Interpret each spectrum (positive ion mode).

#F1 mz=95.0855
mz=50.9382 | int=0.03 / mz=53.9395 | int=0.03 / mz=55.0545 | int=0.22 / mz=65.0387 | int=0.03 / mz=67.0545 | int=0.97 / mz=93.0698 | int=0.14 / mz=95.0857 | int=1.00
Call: Ion formula C7H11+; adduct and structure open.
Possible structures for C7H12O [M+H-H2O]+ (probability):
- 13% 2E,4Z-Heptadien-1-ol, CCC=CC=CCO
- 87% not listed
Fragment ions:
- 55.0545 C4H7+ (loss of C3H4)
- 67.0545 C5H7+ (loss of C2H4)
- 95.0857 C7H11+ precursor

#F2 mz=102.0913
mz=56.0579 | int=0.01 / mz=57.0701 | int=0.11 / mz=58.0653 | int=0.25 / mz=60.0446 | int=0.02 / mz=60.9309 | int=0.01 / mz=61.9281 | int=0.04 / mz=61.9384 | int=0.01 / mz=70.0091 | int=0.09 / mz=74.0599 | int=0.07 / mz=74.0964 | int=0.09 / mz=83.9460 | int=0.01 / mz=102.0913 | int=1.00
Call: Ion formula C5H12NO+; adduct and structure open.
Fragment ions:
- 57.0701 C4H9+ (loss of CH3NO)
- 58.0653 C3H8N+ (loss of C2H4O)
- 60.0446 C2H6NO+ (loss of C3H6)
- 74.0599 C3H8NO+ (loss of C2H4)
- 74.0964 C4H12N+ (loss of CO)
- 102.0913 C5H12NO+ precursor

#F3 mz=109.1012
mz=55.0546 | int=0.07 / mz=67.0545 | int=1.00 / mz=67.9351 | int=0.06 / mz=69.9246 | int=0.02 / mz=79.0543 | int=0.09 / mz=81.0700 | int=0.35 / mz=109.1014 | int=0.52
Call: Ion formula C8H13+; adduct and structure open.
Fragment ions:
- 55.0546 C4H7+ (loss of C4H6)
- 67.0545 C5H7+ (loss of C3H6)
- 79.0543 C6H7+ (loss of C2H6)
- 81.0700 C6H9+ (loss of C2H4)
- 109.1014 C8H13+ precursor

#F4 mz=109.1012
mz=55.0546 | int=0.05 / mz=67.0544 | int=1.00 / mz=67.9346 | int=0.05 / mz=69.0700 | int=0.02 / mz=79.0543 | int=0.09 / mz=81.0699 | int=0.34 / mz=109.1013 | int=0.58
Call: Ion formula C8H13+; adduct and structure open.
Fragment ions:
- 55.0546 C4H7+ (loss of C4H6)
- 67.0544 C5H7+ (loss of C3H6)
- 79.0543 C6H7+ (loss of C2H6)
- 81.0699 C6H9+ (loss of C2H4)
- 109.1013 C8H13+ precursor

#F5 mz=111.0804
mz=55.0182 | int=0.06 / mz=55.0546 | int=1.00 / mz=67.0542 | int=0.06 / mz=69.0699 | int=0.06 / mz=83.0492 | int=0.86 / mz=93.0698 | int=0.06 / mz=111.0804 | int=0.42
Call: Ion formula C7H11O+; adduct and structure open.
Fragment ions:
- 55.0182 C3H3O+ (loss of C4H8)
- 55.0546 C4H7+ (loss of C3H4O)
- 67.0542 C5H7+ (loss of C2H4O)
- 69.0699 C5H9+ (loss of C2H2O)
- 83.0492 C5H7O+ (loss of C2H4)
- 93.0698 C7H9+ (loss of H2O)
- 111.0804 C7H11O+ precursor

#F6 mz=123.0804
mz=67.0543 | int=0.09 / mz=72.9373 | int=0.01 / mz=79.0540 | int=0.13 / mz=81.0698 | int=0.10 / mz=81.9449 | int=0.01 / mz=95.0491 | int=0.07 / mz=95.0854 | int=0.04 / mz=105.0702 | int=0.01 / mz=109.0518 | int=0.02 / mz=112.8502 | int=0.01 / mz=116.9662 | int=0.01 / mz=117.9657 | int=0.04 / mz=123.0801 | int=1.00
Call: C8H11O+; most likely C8H10O as [M+H]+. No structure assigned.
Possible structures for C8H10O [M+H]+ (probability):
- 33% 4-Ethylphenol, CCc1ccc(O)cc1
- 5% 2-Ethylphenol, CCc1ccccc1O
- 5% 3-Ethylphenol, CCc1cccc(O)c1
- 57% not listed
Fragment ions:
- 67.0543 C5H7+ (loss of C3H4O)
- 79.0540 C6H7+ (loss of C2H4O)
- 81.0698 C6H9+ (loss of C2H2O)
- 95.0491 C6H7O+ (loss of C2H4)
- 95.0854 C7H11+ (loss of CO)
- 105.0702 C8H9+ (loss of H2O)
- 123.0801 C8H11O+ precursor

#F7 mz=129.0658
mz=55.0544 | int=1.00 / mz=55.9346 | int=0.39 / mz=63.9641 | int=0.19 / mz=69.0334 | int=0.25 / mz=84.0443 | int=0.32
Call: C5H9N2O2+; most likely C5H8N2O2 as [M+H]+. No structure assigned.
Possible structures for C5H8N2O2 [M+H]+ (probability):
- 27% 5,6-dihydro thymine, CC1CNC(=O)NC1=O
- 4% pyroglutamine, NC1CCC(=O)NC1=O
- 4% 1-amino-3-methylpyrrolidine-2,5-dione, CC1CC(=O)N(N)C1=O
- 65% not listed
Fragment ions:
- 55.0544 C4H7+ (loss of CH2N2O2)
- 69.0334 C4H5O+ (loss of CH4N2O)
- 84.0443 C4H6NO+ (loss of CH3NO)

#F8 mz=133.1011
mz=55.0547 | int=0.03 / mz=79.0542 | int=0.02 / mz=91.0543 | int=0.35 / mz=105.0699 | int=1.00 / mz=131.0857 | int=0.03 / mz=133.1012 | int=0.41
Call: Ion formula C10H13+; adduct and structure open.
Fragment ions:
- 91.0543 C7H7+ (loss of C3H6)
- 105.0699 C8H9+ (loss of C2H4)
- 133.1012 C10H13+ precursor

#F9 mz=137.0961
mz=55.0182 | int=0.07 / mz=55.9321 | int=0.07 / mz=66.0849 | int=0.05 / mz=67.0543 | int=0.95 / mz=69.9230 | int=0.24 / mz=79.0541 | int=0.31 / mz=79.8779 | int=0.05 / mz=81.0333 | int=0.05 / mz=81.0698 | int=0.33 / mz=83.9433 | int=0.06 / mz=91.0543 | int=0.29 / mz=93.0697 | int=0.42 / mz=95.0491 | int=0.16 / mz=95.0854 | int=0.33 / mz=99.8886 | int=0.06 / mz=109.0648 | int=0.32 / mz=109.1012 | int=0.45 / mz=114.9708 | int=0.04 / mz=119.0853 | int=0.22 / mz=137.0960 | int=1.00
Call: Ion formula C9H13O+; adduct and structure open.
Fragment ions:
- 55.0182 C3H3O+ (loss of C6H10)
- 67.0543 C5H7+ (loss of C4H6O)
- 79.0541 C6H7+ (loss of C3H6O)
- 81.0333 C5H5O+ (loss of C4H8)
- 81.0698 C6H9+ (loss of C3H4O)
- 91.0543 C7H7+ (loss of C2H6O)
- 93.0697 C7H9+ (loss of C2H4O)
- 95.0491 C6H7O+ (loss of C3H6)
- 95.0854 C7H11+ (loss of C2H2O)
- 109.0648 C7H9O+ (loss of C2H4)
- 109.1012 C8H13+ (loss of CO)
- 119.0853 C9H11+ (loss of H2O)
- 137.0960 C9H13O+ precursor

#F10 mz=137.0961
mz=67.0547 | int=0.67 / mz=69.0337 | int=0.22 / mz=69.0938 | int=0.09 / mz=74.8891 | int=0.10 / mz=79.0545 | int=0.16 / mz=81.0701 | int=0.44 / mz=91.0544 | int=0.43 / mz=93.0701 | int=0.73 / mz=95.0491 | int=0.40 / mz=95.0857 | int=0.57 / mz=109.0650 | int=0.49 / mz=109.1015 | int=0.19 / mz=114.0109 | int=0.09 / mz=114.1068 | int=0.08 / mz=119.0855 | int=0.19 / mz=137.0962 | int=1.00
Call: Ion formula C9H13O+; adduct and structure open.
Fragment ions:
- 67.0547 C5H7+ (loss of C4H6O)
- 69.0337 C4H5O+ (loss of C5H8)
- 79.0545 C6H7+ (loss of C3H6O)
- 81.0701 C6H9+ (loss of C3H4O)
- 91.0544 C7H7+ (loss of C2H6O)
- 93.0701 C7H9+ (loss of C2H4O)
- 95.0491 C6H7O+ (loss of C3H6)
- 95.0857 C7H11+ (loss of C2H2O)
- 109.0650 C7H9O+ (loss of C2H4)
- 109.1015 C8H13+ (loss of CO)
- 119.0855 C9H11+ (loss of H2O)
- 137.0962 C9H13O+ precursor

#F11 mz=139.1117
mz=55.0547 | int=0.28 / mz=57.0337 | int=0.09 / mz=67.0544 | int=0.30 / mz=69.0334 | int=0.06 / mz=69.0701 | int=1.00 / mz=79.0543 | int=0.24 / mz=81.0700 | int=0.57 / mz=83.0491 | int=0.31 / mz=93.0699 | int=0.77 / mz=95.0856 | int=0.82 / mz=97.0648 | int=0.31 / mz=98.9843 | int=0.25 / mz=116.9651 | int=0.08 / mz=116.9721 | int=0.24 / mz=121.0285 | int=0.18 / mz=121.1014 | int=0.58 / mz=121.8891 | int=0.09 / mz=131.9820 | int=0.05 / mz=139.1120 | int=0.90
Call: Ion formula C9H15O+; adduct and structure open.
Fragment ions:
- 55.0547 C4H7+ (loss of C5H8O)
- 57.0337 C3H5O+ (loss of C6H10)
- 67.0544 C5H7+ (loss of C4H8O)
- 69.0334 C4H5O+ (loss of C5H10)
- 69.0701 C5H9+ (loss of C4H6O)
- 79.0543 C6H7+ (loss of C3H8O)
- 81.0700 C6H9+ (loss of C3H6O)
- 83.0491 C5H7O+ (loss of C4H8)
- 93.0699 C7H9+ (loss of C2H6O)
- 95.0856 C7H11+ (loss of C2H4O)
- 97.0648 C6H9O+ (loss of C3H6)
- 121.1014 C9H13+ (loss of H2O)
- 139.1120 C9H15O+ precursor

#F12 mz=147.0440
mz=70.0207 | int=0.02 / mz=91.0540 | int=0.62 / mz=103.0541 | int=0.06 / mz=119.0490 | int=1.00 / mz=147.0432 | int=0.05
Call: Ion formula C9H7O2+; adduct and structure open.
Fragment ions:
- 91.0540 C7H7+ (loss of C2O2)
- 103.0541 C8H7+ (loss of CO2)
- 119.0490 C8H7O+ (loss of CO)
- 147.0432 C9H7O2+ precursor
